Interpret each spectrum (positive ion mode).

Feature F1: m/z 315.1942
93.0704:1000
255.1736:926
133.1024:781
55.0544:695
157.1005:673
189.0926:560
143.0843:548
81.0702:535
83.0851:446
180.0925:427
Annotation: The ion is C20H27O3+. tR 15.7 min.
Peak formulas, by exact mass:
55.0544 C4H7+
81.0702 C6H9+
83.0851 C6H11+
93.0704 C7H9+
157.1005 C12H13+
180.0925 C14H12+•
255.1736 C18H23O+

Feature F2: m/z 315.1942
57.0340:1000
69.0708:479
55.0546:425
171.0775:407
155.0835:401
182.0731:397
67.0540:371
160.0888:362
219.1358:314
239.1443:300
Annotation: The ion is C20H27O3+. tR 15.5 min.
Peak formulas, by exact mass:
55.0546 C4H7+
57.0340 C3H5O+
67.0540 C5H7+
69.0708 C5H9+
160.0888 C11H12O+•
182.0731 C13H10O+•

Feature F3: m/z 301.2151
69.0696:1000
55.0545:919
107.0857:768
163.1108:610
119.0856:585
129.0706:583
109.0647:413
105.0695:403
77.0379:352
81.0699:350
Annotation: The ion is C20H29O2+. tR 15.2 min.
Peak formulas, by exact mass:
55.0545 C4H7+
69.0696 C5H9+
77.0379 C6H5+
81.0699 C6H9+
105.0695 C8H9+
107.0857 C8H11+
109.0647 C7H9O+
119.0856 C9H11+
129.0706 C10H9+

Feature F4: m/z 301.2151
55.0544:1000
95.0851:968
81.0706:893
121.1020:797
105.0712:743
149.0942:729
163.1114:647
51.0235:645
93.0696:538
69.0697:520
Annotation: The ion is C20H29O2+. tR 15.4 min.
Peak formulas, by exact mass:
51.0235 C4H3+
55.0544 C4H7+
69.0697 C5H9+
81.0706 C6H9+
93.0696 C7H9+
95.0851 C7H11+
163.1114 C11H15O+

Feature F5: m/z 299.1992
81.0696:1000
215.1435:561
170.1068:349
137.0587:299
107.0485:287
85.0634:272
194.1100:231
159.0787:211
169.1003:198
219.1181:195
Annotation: The ion is C20H27O2+. tR 15.7 min.
Peak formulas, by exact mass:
81.0696 C6H9+
107.0485 C7H7O+
169.1003 C13H13+
194.1100 C15H14+•
215.1435 C15H19O+

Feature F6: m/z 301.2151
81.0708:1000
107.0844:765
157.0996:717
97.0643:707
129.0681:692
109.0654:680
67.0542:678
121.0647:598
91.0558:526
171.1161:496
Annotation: The ion is C20H29O2+. tR 15.5 min.
Possible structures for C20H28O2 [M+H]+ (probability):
CC12CCC(=O)C=C1CCC1C2CCC2(C)C(O)CC3CC312: 13%
Nordinone, CC1(C)CCC2=C1CC(O)C1C2CCC2=CC(=O)CCC21C: 5%
Methandrostenolone, CC12C=CC(=O)C=C1CCC1C2CCC2(C)C1CCC2(C)O: 5%
other: 77%
Peak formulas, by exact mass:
67.0542 C5H7+
81.0708 C6H9+
97.0643 C6H9O+
109.0654 C7H9O+
121.0647 C8H9O+
171.1161 C13H15+

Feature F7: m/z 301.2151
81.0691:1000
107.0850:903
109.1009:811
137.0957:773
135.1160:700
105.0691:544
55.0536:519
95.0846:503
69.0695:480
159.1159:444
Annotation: The ion is C20H29O2+. Class: Prenol lipids. tR 15.5 min.
Peak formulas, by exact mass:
55.0536 C4H7+
69.0695 C5H9+
81.0691 C6H9+
105.0691 C8H9+
107.0850 C8H11+
109.1009 C8H13+
135.1160 C10H15+
137.0957 C9H13O+

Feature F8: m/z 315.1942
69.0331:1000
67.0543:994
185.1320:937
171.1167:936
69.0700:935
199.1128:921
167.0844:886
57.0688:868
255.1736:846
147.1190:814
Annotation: The ion is C20H27O3+. tR 15.2 min.
Peak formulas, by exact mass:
67.0543 C5H7+
69.0331 C4H5O+
69.0700 C5H9+
171.1167 C13H15+
185.1320 C14H17+
199.1128 C14H15O+
255.1736 C18H23O+

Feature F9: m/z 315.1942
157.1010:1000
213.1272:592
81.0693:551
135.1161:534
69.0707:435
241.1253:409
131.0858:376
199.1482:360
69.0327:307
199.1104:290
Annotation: The ion is C20H27O3+. tR 15.3 min.
Peak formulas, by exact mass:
69.0327 C4H5O+
69.0707 C5H9+
81.0693 C6H9+
131.0858 C10H11+
135.1161 C10H15+
157.1010 C12H13+
199.1482 C15H19+
213.1272 C15H17O+

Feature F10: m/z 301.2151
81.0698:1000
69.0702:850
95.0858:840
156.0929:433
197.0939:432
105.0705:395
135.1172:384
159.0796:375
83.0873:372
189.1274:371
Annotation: The ion is C20H29O2+. tR 15.6 min.
Peak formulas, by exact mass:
69.0702 C5H9+
81.0698 C6H9+
95.0858 C7H11+
105.0705 C8H9+
135.1172 C10H15+
156.0929 C12H12+•
159.0796 C11H11O+
189.1274 C13H17O+

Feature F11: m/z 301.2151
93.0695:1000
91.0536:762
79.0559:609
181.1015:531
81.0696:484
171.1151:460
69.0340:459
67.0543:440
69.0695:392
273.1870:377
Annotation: The ion is C20H29O2+. tR 15.6 min.
Peak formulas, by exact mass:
67.0543 C5H7+
69.0340 C4H5O+
69.0695 C5H9+
81.0696 C6H9+
91.0536 C7H7+
93.0695 C7H9+

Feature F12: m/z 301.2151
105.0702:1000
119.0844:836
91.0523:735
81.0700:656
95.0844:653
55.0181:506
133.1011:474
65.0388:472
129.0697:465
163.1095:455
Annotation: The ion is C20H29O2+. tR 15.6 min.
Peak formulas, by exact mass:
55.0181 C3H3O+
65.0388 C5H5+
81.0700 C6H9+
105.0702 C8H9+
129.0697 C10H9+
133.1011 C10H13+

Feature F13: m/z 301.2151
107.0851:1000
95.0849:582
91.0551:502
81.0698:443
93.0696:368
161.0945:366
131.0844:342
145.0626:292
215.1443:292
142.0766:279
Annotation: The ion is C20H29O2+. tR 15.2 min.
Possible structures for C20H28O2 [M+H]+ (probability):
Etynodiol, C#CC1(O)CCC2C3CCC4=CC(O)CCC4C3CCC21C: 23%
Norgesterone, C=CC1(O)CCC2C3CCC4=C(CCC(=O)C4)C3CCC21C: 11%
other: 66%
Peak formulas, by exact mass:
81.0698 C6H9+
91.0551 C7H7+
93.0696 C7H9+
95.0849 C7H11+
107.0851 C8H11+

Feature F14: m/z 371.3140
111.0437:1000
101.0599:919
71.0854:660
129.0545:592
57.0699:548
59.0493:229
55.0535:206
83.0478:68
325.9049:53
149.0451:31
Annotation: C22H43O4+; most likely C22H42O4 as [M+H]+. No structure assigned. Class: Fatty Acyls. tR 15.5 min.
Possible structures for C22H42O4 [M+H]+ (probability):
Di(2-ethylhexyl) adipate, CCCCC(CC)COC(=O)CCCCC(=O)OCC(CC)CCCC: 30%
Dioctyl adipate, CCCCCCCCOC(=O)CCCCC(=O)OCCCCCCCC: 30%
bis(6-methylheptyl) hexanedioate, CC(C)CCCCCOC(=O)CCCCC(=O)OCCCCCC(C)C: 3%
other: 37%
Peak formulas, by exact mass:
55.0535 C4H7+
57.0699 C4H9+
59.0493 C3H7O+
71.0854 C5H11+
101.0599 C5H9O2+
111.0437 C6H7O2+
129.0545 C6H9O3+

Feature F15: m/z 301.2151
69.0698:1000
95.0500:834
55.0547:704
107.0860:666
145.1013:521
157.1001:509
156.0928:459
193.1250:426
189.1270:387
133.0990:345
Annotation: The ion is C20H29O2+. tR 15.4 min.
Peak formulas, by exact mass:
55.0547 C4H7+
69.0698 C5H9+
95.0500 C6H7O+
107.0860 C8H11+
145.1013 C11H13+
156.0928 C12H12+•
189.1270 C13H17O+

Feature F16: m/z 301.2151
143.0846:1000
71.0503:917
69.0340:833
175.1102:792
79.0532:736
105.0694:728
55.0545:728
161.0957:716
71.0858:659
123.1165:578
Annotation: The ion is C20H29O2+. tR 15.6 min.
Peak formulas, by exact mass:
55.0545 C4H7+
69.0340 C4H5O+
71.0858 C5H11+
105.0694 C8H9+
123.1165 C9H15+
143.0846 C11H11+
161.0957 C11H13O+

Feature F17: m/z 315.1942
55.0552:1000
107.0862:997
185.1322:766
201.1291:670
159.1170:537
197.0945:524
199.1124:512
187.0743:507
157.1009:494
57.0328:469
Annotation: The ion is C20H27O3+. tR 15.2 min.
Possible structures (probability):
4-Oxoretinoic acid, CC(C=CC1=C(C)C(=O)CCC1(C)C)=CC=CC(C)=CC(=O)O as [M+H]+: 18%
dihydroxyretinoate, CC(C=CC1=C(C)C(O)CCC1(C)CO)=CC=CC(C)=CC(=O)O as [M+H-H2O]+: 7%
CC(C=CC=C(C)C=CC1=C(C)C(=O)C(O)CC1(C)C)=CC=O as [M+H]+: 6%
Taxodione, CC(C)C1=CC2=CC(=O)C3C(C)(C)CCCC3(C)C2=C(O)C1=O as [M+H]+: 3%
other: 66%
Peak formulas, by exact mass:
55.0552 C4H7+
57.0328 C3H5O+
107.0862 C8H11+
157.1009 C12H13+
159.1170 C12H15+
185.1322 C14H17+
199.1124 C14H15O+

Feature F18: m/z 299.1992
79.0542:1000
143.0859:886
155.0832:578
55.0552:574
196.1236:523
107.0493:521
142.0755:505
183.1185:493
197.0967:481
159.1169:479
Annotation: The ion is C20H27O2+. tR 15.6 min.
Possible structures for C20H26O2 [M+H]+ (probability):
Norethindrone, C#CC1(O)CCC2C3CCC4=CC(=O)CCC4C3CCC21C: 24%
other: 76%
Peak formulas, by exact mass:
55.0552 C4H7+
79.0542 C6H7+
107.0493 C7H7O+
143.0859 C11H11+
159.1169 C12H15+
197.0967 C14H13O+

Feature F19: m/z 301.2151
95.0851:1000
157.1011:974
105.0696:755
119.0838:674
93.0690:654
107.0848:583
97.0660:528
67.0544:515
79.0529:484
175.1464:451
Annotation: The ion is C20H29O2+. tR 15.3 min.
Possible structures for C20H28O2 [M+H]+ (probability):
Etynodiol, C#CC1(O)CCC2C3CCC4=CC(O)CCC4C3CCC21C: 30%
Norgesterone, C=CC1(O)CCC2C3CCC4=C(CCC(=O)C4)C3CCC21C: 27%
other: 43%
Peak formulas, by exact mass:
67.0544 C5H7+
93.0690 C7H9+
95.0851 C7H11+
105.0696 C8H9+
107.0848 C8H11+
157.1011 C12H13+

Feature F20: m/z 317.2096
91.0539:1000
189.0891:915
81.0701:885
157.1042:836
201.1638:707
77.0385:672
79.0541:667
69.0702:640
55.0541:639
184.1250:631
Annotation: The ion is C20H29O3+. tR 15.7 min.
Possible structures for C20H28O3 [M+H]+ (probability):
hydroxyretinoate, CC(C=CC1=C(C)C(O)CCC1(C)C)=CC=CC(C)=CC(=O)O: 15%
other: 85%
Peak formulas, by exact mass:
55.0541 C4H7+
69.0702 C5H9+
77.0385 C6H5+
79.0541 C6H7+
81.0701 C6H9+
91.0539 C7H7+
184.1250 C14H16+•
201.1638 C15H21+

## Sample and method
Species: Sandwithia guyanensis
MS platform: 6520 Quadrupole Time-of-Flight LC/MS
Preparation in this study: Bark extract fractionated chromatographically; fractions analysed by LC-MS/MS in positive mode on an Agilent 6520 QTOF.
Sample metadata: fraction: F6; material: bark
Data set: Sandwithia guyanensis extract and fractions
